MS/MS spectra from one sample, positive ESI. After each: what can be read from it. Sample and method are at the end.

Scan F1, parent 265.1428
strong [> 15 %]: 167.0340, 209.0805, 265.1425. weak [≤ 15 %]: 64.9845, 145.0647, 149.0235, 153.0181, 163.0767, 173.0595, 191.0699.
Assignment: Ion C15H21O4+, likely [M+H]+ of C15H20O4; structure open. Confidence 0.91. tR 1563 s.
Possible structures for C15H20O4 [M+H]+ (probability): 0.34 CC(C)=CCc1c(O)cc(O)c(C(=O)C(C)C)c1O; 0.07 CC(C)=CCC1=C(O)C(=O)C(C(=O)CC(C)C)=C1O; 0.59 not listed
Assigned peaks: 265.1425: C15H21O4+ (precursor); 209.0805: C11H13O4+ loss of C4H8; 191.0699: C11H11O3+ loss of C4H10O; 167.0340: C8H7O4+ loss of C7H14; 163.0767: C10H11O2+; 153.0181: C7H5O4+; 149.0235: C8H5O3+; 145.0647: C10H9O+

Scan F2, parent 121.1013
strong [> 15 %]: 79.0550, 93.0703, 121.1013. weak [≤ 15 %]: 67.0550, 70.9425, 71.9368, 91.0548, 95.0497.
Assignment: Composition C9H13+; not identified further. Confidence 1.00. tR 945 s.
Assigned peaks: 121.1013: C9H13+ (precursor); 93.0703: C7H9+ loss of C2H4; 91.0548: C7H7+ loss of C2H6; 79.0550: C6H7+ loss of C3H6; 67.0550: C5H7+ loss of C4H6

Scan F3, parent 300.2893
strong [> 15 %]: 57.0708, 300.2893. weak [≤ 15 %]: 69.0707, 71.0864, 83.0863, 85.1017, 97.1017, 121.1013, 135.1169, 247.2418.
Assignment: Composition C18H38NO2+; not identified further. Confidence 1.00. tR 1462 s.
Assigned peaks: 300.2893: C18H38NO2+ (precursor); 247.2418: C18H31+ loss of 2 H2O + NH3; 135.1169: C10H15+; 121.1013: C9H13+; 97.1017: C7H13+; 85.1017: C6H13+; 83.0863: C6H11+; 71.0864: C5H11+; 69.0707: C5H9+; 57.0708: C4H9+

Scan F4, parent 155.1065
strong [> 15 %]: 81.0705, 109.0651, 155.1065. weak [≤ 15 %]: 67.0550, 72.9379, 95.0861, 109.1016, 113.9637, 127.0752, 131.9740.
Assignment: Composition C9H15O2+; not identified further. Confidence 1.00. tR 1598 s.
Assigned peaks: 155.1065: C9H15O2+ (precursor); 127.0752: C7H11O2+ loss of C2H4; 109.1016: C8H13+ loss of CH2O2; 109.0651: C7H9O+ loss of C2H6O; 95.0861: C7H11+ loss of C2H4O2; 81.0705: C6H9+ loss of C3H6O2

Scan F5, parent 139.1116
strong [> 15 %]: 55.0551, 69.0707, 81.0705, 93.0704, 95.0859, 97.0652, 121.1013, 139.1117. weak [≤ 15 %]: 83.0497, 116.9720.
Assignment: Composition C9H15O+; not identified further. Confidence 1.00. tR 944 s.
Assigned peaks: 139.1117: C9H15O+ (precursor); 121.1013: C9H13+ loss of H2O; 97.0652: C6H9O+ loss of C3H6; 95.0859: C7H11+ loss of C2H4O; 93.0704: C7H9+ loss of C2H6O; 83.0497: C5H7O+ loss of C4H8; 81.0705: C6H9+ loss of C3H6O; 69.0707: C5H9+ loss of C4H6O; 55.0551: C4H7+ loss of C5H8O

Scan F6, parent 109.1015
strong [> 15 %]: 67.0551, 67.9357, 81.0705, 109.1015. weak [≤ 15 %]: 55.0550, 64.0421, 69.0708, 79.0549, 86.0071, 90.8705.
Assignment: Composition C8H13+; not identified further. Confidence 1.00. tR 1046 s.
Assigned peaks: 109.1015: C8H13+ (precursor); 81.0705: C6H9+ loss of C2H4; 79.0549: C6H7+ loss of C2H6; 69.0708: C5H9+ loss of C3H4; 67.0551: C5H7+ loss of C3H6; 55.0550: C4H7+ loss of C4H6

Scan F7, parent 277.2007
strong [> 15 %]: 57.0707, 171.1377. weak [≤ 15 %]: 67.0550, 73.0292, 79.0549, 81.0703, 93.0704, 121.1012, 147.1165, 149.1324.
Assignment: Ion C14H29O5+, likely [M+H]+ of C14H28O5; structure open. Confidence 0.99. tR 1425 s.
Assigned peaks: 171.1377: C10H19O2+; 149.1324: C11H17+; 147.1165: C11H15+; 121.1012: C9H13+; 93.0704: C7H9+; 81.0703: C6H9+; 79.0549: C6H7+; 73.0292: C3H5O2+; 67.0550: C5H7+; 57.0707: C4H9+

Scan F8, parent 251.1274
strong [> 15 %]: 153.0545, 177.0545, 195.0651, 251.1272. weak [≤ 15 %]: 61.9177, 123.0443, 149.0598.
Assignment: Ion C14H19O4+, likely [M+H]+ of C14H18O4; structure open. Confidence 0.98. tR 1472 s.
Possible structures for C14H18O4 [M+H]+ (probability): 0.07 COc1cc(O)c(C(C)=O)c2c1CCC(C)(C)O2; 0.03 Preremirol, COc1cc(O)c(CC=C(C)C)c(O)c1C(C)=O; 0.90 not listed
Assigned peaks: 251.1272: C14H19O4+ (precursor); 195.0651: C10H11O4+ loss of C4H8; 177.0545: C10H9O3+ loss of C4H10O; 153.0545: C8H9O3+ loss of C6H10O; 149.0598: C9H9O2+; 123.0443: C7H7O2+

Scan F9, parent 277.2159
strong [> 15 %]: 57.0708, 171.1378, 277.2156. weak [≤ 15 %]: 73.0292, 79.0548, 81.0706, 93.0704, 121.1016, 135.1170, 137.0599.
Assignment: Composition C18H29O2+; not identified further. Confidence 0.98. tR 1427 s.
Assigned peaks: 277.2156: C18H29O2+ (precursor); 171.1378: C10H19O2+; 137.0599: C8H9O2+; 135.1170: C10H15+; 121.1016: C9H13+; 93.0704: C7H9+; 81.0706: C6H9+; 79.0548: C6H7+; 73.0292: C3H5O2+; 57.0708: C4H9+

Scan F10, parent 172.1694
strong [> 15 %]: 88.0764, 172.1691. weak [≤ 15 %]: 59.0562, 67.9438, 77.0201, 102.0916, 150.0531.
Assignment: Ion C10H22NO+, likely [M+H]+ of C10H21NO; structure open. Confidence 0.95. tR 1529 s.
Possible structures for C10H21NO [M+H]+ (probability): 0.16 Decanamide, CCCCCCCCCC(N)=O; 0.84 not listed
Assigned peaks: 172.1691: C10H22NO+ (precursor); 102.0916: C5H12NO+ loss of C5H10; 88.0764: C4H10NO+ loss of C6H12

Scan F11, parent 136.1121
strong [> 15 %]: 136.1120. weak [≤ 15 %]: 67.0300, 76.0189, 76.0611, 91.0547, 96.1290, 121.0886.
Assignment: Composition C9H14N+; not identified further. Confidence 0.98. tR 1345 s.
Assigned peaks: 136.1120: C9H14N+ (precursor); 121.0886: C8H11N+•; 91.0547: C7H7+ loss of C2H7N

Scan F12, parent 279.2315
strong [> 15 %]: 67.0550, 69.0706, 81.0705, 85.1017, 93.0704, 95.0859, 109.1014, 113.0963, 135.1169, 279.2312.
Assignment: Composition C18H31O2+; not identified further. Confidence 1.00. tR 1487 s.
Assigned peaks: 279.2312: C18H31O2+ (precursor); 135.1169: C10H15+; 113.0963: C7H13O+; 109.1014: C8H13+; 95.0859: C7H11+; 93.0704: C7H9+; 85.1017: C6H13+; 81.0705: C6H9+; 69.0706: C5H9+; 67.0550: C5H7+

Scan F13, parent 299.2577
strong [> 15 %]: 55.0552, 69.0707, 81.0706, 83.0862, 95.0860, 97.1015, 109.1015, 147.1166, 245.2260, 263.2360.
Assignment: Composition C18H35O3+; not identified further. Confidence 1.00. tR 1590 s.
Assigned peaks: 147.1166: C11H15+; 109.1015: C8H13+; 97.1015: C7H13+; 95.0860: C7H11+; 83.0862: C6H11+; 81.0706: C6H9+; 69.0707: C5H9+; 55.0552: C4H7+

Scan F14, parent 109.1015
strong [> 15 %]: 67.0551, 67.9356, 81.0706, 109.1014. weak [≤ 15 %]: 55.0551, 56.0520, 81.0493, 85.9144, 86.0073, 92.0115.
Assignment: Composition C8H13+; not identified further. Confidence 1.00. tR 894 s.
Assigned peaks: 109.1014: C8H13+ (precursor); 81.0706: C6H9+ loss of C2H4; 67.0551: C5H7+ loss of C3H6; 55.0551: C4H7+ loss of C4H6

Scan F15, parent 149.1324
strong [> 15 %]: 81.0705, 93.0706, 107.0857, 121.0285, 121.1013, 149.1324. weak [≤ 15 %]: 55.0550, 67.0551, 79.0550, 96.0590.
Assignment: Composition C11H17+; not identified further. Confidence 1.00. tR 1151 s.
Assigned peaks: 149.1324: C11H17+ (precursor); 121.1013: C9H13+ loss of C2H4; 107.0857: C8H11+ loss of C3H6; 93.0706: C7H9+ loss of C4H8; 81.0705: C6H9+ loss of C5H8; 79.0550: C6H7+ loss of C5H10; 67.0551: C5H7+ loss of C6H10; 55.0550: C4H7+ loss of C7H10

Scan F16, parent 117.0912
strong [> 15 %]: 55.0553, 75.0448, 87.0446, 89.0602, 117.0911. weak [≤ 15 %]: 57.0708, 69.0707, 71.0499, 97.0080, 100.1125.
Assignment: Ion C6H13O2+, likely [M+H]+ of C6H12O2; structure open. Class: Fatty Acyls. Confidence 0.99. tR 970 s.
Possible structures for C6H12O2 [M+H]+ (probability): 0.57 hexanoate, CCCCCC(=O)O; 0.10 4-Methylvaleric acid, CC(C)CCC(=O)O; 0.05 2-Methylvaleric Acid, CCCC(C)C(=O)O; 0.04 CCC(C)CC(=O)O; 0.24 not listed
Assigned peaks: 117.0911: C6H13O2+ (precursor); 89.0602: C4H9O2+ loss of C2H4; 87.0446: C4H7O2+ loss of C2H6; 75.0448: C3H7O2+ loss of C3H6; 71.0499: C4H7O+ loss of C2H6O; 69.0707: C5H9+ loss of CH4O2; 57.0708: C4H9+ loss of C2H4O2; 55.0553: C4H7+ loss of C2H6O2

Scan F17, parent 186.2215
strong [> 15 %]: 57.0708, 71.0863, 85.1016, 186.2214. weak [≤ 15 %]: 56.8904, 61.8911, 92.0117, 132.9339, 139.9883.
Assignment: Composition C12H28N+; not identified further. Class: Organonitrogen compounds. Confidence 1.00. tR 1453 s.
Assigned peaks: 186.2214: C12H28N+ (precursor); 85.1016: C6H13+; 71.0863: C5H11+; 57.0708: C4H9+

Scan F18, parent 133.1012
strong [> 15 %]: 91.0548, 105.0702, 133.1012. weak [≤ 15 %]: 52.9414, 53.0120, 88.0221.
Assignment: Composition C10H13+; not identified further. Confidence 1.00. tR 1043 s.
Assigned peaks: 133.1012: C10H13+ (precursor); 105.0702: C8H9+ loss of C2H4; 91.0548: C7H7+ loss of C3H6

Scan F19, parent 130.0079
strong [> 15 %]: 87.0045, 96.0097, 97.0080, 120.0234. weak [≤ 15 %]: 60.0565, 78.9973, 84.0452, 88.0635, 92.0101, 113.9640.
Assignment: Unknown. tR 1293 s.

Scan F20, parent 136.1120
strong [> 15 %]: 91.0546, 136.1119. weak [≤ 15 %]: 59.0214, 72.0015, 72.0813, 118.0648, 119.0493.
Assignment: Composition C9H14N+; not identified further. Confidence 1.00. tR 1380 s.
Assigned peaks: 136.1119: C9H14N+ (precursor); 91.0546: C7H7+ loss of C2H7N; 72.0813: C4H10N+ loss of C5H4

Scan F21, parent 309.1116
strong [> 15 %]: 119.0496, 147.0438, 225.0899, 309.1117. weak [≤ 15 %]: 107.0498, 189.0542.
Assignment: Best structure, with high confidence: Bisdemethoxycurcumin, O=C(C=Cc1ccc(O)cc1)CC(=O)C=Cc1ccc(O)cc1 (C19H16O4, [M+H]+). Confidence 0.91. tR 1484 s.
Possible structures for C19H16O4 [M+H]+ (probability): 0.91 Bisdemethoxycurcumin, O=C(C=Cc1ccc(O)cc1)CC(=O)C=Cc1ccc(O)cc1; 0.09 not listed
Assigned peaks: 309.1117: C19H17O4+ (precursor); 189.0542: C11H9O3+; 147.0438: C9H7O2+ coumaroyl acylium; 119.0496: C8H7O+; 107.0498: C7H7O+

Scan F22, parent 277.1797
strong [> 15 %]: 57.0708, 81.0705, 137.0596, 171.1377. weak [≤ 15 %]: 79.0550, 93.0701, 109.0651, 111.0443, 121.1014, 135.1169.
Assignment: Composition C17H25O3+; not identified further. Confidence 0.99. tR 1429 s.
Assigned peaks: 171.1377: C10H19O2+; 137.0596: C8H9O2+; 135.1169: C10H15+; 121.1014: C9H13+; 111.0443: C6H7O2+; 109.0651: C7H9O+; 93.0701: C7H9+; 81.0705: C6H9+; 79.0550: C6H7+; 57.0708: C4H9+

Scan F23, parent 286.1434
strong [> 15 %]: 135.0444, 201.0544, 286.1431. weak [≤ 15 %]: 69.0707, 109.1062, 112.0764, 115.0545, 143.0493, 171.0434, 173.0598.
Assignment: C17H19NO3, seen as [M+H]+. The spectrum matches Piperine, O=C(C=CC=Cc1ccc2c(c1)OCO2)N1CCCCC1 (MSI level 2). tR 1590 s.
Assigned peaks: 286.1431: C17H20NO3+ (precursor); 201.0544: C12H9O3+ loss of C5H11N; 173.0598: C11H9O2+; 143.0493: C10H7O+; 135.0444: C8H7O2+; 115.0545: C9H7+; 112.0764: C6H10NO+; 69.0707: C5H9+

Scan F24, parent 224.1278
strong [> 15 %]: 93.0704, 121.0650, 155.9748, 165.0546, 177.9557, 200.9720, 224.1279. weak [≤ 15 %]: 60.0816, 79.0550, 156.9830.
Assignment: Composition C12H18NO3+; not identified further. Confidence 1.00. tR 1034 s.
Assigned peaks: 224.1279: C12H18NO3+ (precursor); 165.0546: C9H9O3+ loss of C3H9N; 121.0650: C8H9O+; 93.0704: C7H9+; 79.0550: C6H7+; 60.0816: C3H10N+

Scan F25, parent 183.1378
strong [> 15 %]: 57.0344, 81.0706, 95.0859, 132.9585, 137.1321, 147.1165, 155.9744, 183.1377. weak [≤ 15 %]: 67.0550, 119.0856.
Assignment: Composition C11H19O2+; not identified further. Confidence 1.00. tR 1192 s.
Assigned peaks: 183.1377: C11H19O2+ (precursor); 147.1165: C11H15+ loss of 2 H2O; 137.1321: C10H17+ loss of CH2O2; 119.0856: C9H11+ loss of C2H8O2; 95.0859: C7H11+ loss of C4H8O2; 81.0706: C6H9+; 67.0550: C5H7+; 57.0344: C3H5O+

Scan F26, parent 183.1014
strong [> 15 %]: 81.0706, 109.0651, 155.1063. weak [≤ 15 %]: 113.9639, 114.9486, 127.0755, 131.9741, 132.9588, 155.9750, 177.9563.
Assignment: Composition C10H15O3+; not identified further. Confidence 1.00. tR 1597 s.
Assigned peaks: 155.1063: C9H15O2+ loss of CO; 127.0755: C7H11O2+ loss of C3H4O; 109.0651: C7H9O+ loss of C3H6O2; 81.0706: C6H9+

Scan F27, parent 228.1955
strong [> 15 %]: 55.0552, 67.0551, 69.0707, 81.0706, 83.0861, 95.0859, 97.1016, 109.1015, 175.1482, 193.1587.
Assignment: Composition C13H26NO2+; not identified further. Class: Fatty Acyls. Confidence 1.00. tR 1377 s.
Assigned peaks: 193.1587: C13H21O+ loss of H2O + NH3; 175.1482: C13H19+ loss of 2 H2O + NH3; 109.1015: C8H13+; 97.1016: C7H13+; 95.0859: C7H11+; 83.0861: C6H11+; 81.0706: C6H9+; 69.0707: C5H9+; 67.0551: C5H7+; 55.0552: C4H7+

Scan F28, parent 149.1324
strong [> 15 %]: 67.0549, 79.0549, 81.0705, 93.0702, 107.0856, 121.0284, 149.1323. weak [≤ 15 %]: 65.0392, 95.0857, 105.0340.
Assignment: Composition C11H17+; not identified further. Confidence 1.00. tR 1193 s.
Assigned peaks: 149.1323: C11H17+ (precursor); 107.0856: C8H11+ loss of C3H6; 95.0857: C7H11+ loss of C4H6; 93.0702: C7H9+ loss of C4H8; 81.0705: C6H9+ loss of C5H8; 79.0549: C6H7+ loss of C5H10; 67.0549: C5H7+ loss of C6H10; 65.0392: C5H5+ loss of C6H12

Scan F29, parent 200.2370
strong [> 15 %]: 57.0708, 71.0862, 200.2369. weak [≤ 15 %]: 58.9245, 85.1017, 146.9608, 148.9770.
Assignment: Composition C13H30N+; not identified further. Confidence 1.00. tR 1443 s.
Assigned peaks: 200.2369: C13H30N+ (precursor); 85.1017: C6H13+; 71.0862: C5H11+; 57.0708: C4H9+

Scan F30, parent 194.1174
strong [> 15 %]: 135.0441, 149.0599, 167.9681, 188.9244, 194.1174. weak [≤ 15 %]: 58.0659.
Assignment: Composition C11H16NO2+; not identified further. Confidence 0.99. tR 952 s.
Possible structures for C11H15NO2 [M+H]+ (probability): 0.42 3,4-Methylenedioxy-N-methylamphetamine (MDMA), CNC(C)Cc1ccc2c(c1)OCO2; 0.07 1,3-Benzodioxolylbutanamine, CCC(N)Cc1ccc2c(c1)OCO2; 0.06 Lobivine, CN(C)CCc1ccc2c(c1)OCO2; 0.04 3,4-Methylenedioxyphentermine, CC(C)(N)Cc1ccc2c(c1)OCO2; 0.41 not listed
Assigned peaks: 194.1174: C11H16NO2+ (precursor); 149.0599: C9H9O2+ loss of C2H7N; 135.0441: C8H7O2+ loss of C3H9N; 58.0659: C3H8N+

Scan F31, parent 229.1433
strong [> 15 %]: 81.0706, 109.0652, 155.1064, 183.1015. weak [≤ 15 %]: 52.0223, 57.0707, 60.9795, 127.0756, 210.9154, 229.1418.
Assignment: Ion C12H21O4+, likely [M+H]+ of C12H20O4; structure open. Class: Carboxylic acids and derivatives. Confidence 0.99. tR 1606 s.
Possible structures for C12H20O4 [M+H]+ (probability): 0.07 diethyl cyclohexane-1,4-dicarboxylate, CCOC(=O)C1CCC(C(=O)OCC)CC1; 0.06 Diethyl hexahydrophthalate, CCOC(=O)C1CCCCC1C(=O)OCC; 0.05 diethyl cyclohexane-1,3-dicarboxylate, CCOC(=O)C1CCCC(C(=O)OCC)C1; 0.82 not listed
Assigned peaks: 229.1418: C12H21O4+ (precursor); 183.1015: C10H15O3+ loss of C2H6O; 155.1064: C9H15O2+ loss of C3H6O2; 127.0756: C7H11O2+; 109.0652: C7H9O+; 81.0706: C6H9+; 57.0707: C4H9+

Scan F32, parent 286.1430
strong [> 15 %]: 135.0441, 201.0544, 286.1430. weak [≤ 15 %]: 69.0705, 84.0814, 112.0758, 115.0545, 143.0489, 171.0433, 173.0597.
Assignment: Putatively Piperine (C17H19NO3, [M+H]+): O=C(C=CC=Cc1ccc2c(c1)OCO2)N1CCCCC1. tR 1567 s.
Assigned peaks: 286.1430: C17H20NO3+ (precursor); 201.0544: C12H9O3+ loss of C5H11N; 173.0597: C11H9O2+; 143.0489: C10H7O+; 135.0441: C8H7O2+; 115.0545: C9H7+; 112.0758: C6H10NO+; 84.0814: C5H10N+ tetrahydropyridinium (piperidine type); 69.0705: C5H9+

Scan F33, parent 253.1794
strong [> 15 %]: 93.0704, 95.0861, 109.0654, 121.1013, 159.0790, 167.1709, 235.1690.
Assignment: Composition C15H25O3+; not identified further. Confidence 0.99. tR 1616 s.
Possible structures for C15H24O3 [M+H]+ (probability): 0.10 CC(=CCCC1(C)C2CCC(C2)C1(C)O)C(=O)O; 0.03 3(4->5)-Abeo-4,11:4,12-diepoxy-3-eudesmanol, CC12COC(C)(O1)C13CC2CCC1(C)CCC3O; 0.87 not listed
Assigned peaks: 235.1690: C15H23O2+ loss of H2O; 121.1013: C9H13+; 109.0654: C7H9O+; 95.0861: C7H11+; 93.0704: C7H9+

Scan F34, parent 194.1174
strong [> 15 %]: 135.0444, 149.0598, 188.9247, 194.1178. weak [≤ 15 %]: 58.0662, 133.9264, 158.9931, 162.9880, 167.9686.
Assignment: Composition C11H16NO2+; not identified further. Confidence 0.99. tR 929 s.
Possible structures for C11H15NO2 [M+H]+ (probability): 0.42 3,4-Methylenedioxy-N-methylamphetamine (MDMA), CNC(C)Cc1ccc2c(c1)OCO2; 0.07 1,3-Benzodioxolylbutanamine, CCC(N)Cc1ccc2c(c1)OCO2; 0.06 Lobivine, CN(C)CCc1ccc2c(c1)OCO2; 0.04 3,4-Methylenedioxyphentermine, CC(C)(N)Cc1ccc2c(c1)OCO2; 0.41 not listed
Assigned peaks: 194.1178: C11H16NO2+ (precursor); 149.0598: C9H9O2+ loss of C2H7N; 135.0444: C8H7O2+ loss of C3H9N; 58.0662: C3H8N+

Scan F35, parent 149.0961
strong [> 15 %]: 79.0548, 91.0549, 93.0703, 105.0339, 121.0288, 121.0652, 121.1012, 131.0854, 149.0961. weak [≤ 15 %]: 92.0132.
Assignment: Composition C10H13O+; not identified further. Confidence 1.00. tR 1227 s.
Assigned peaks: 149.0961: C10H13O+ (precursor); 131.0854: C10H11+ loss of H2O; 121.1012: C9H13+ loss of CO; 121.0652: C8H9O+ loss of C2H4; 105.0339: C7H5O+ loss of C3H8; 93.0703: C7H9+ loss of C3H4O; 91.0549: C7H7+ loss of C3H6O; 79.0548: C6H7+ loss of C4H6O

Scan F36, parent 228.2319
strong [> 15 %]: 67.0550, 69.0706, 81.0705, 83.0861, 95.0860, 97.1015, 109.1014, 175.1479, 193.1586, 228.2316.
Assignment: Composition C14H30NO+; not identified further. Confidence 0.97. tR 1371 s.
Assigned peaks: 228.2316: C14H30NO+ (precursor); 109.1014: C8H13+; 97.1015: C7H13+; 95.0860: C7H11+; 83.0861: C6H11+; 81.0705: C6H9+; 69.0706: C5H9+; 67.0550: C5H7+

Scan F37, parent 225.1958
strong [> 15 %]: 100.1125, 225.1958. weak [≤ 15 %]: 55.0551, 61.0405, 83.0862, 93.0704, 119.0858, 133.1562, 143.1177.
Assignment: Best structure, with high confidence: Dicyclohexylurea, O=C(NC1CCCCC1)NC1CCCCC1 (C13H24N2O, [M+H]+). Class: Organic carbonic acids and derivatives. Confidence 0.97. tR 1416 s.
Possible structures for C13H24N2O [M+H]+ (probability): 0.97 Dicyclohexylurea, O=C(NC1CCCCC1)NC1CCCCC1; 0.03 not listed
Assigned peaks: 225.1958: C13H25N2O+ (precursor); 143.1177: C7H15N2O+ loss of C6H10; 119.0858: C9H11+; 100.1125: C6H14N+; 93.0704: C7H9+; 83.0862: C6H11+; 55.0551: C4H7+

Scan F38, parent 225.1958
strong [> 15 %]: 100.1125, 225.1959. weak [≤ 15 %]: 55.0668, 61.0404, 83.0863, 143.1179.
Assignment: Best structure, with high confidence: Dicyclohexylurea, O=C(NC1CCCCC1)NC1CCCCC1 (C13H24N2O, [M+H]+). Confidence 0.97. tR 1394 s.
Possible structures for C13H24N2O [M+H]+ (probability): 0.97 Dicyclohexylurea, O=C(NC1CCCCC1)NC1CCCCC1; 0.03 not listed
Assigned peaks: 225.1959: C13H25N2O+ (precursor); 143.1179: C7H15N2O+ loss of C6H10; 100.1125: C6H14N+; 83.0863: C6H11+

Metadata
Instrument: Q Exactive
Study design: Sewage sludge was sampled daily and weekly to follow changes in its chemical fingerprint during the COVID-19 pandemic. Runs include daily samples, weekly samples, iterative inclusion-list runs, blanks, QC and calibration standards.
Method: iterative inclusion list acquisition
Material: sewage sludge
Dataset: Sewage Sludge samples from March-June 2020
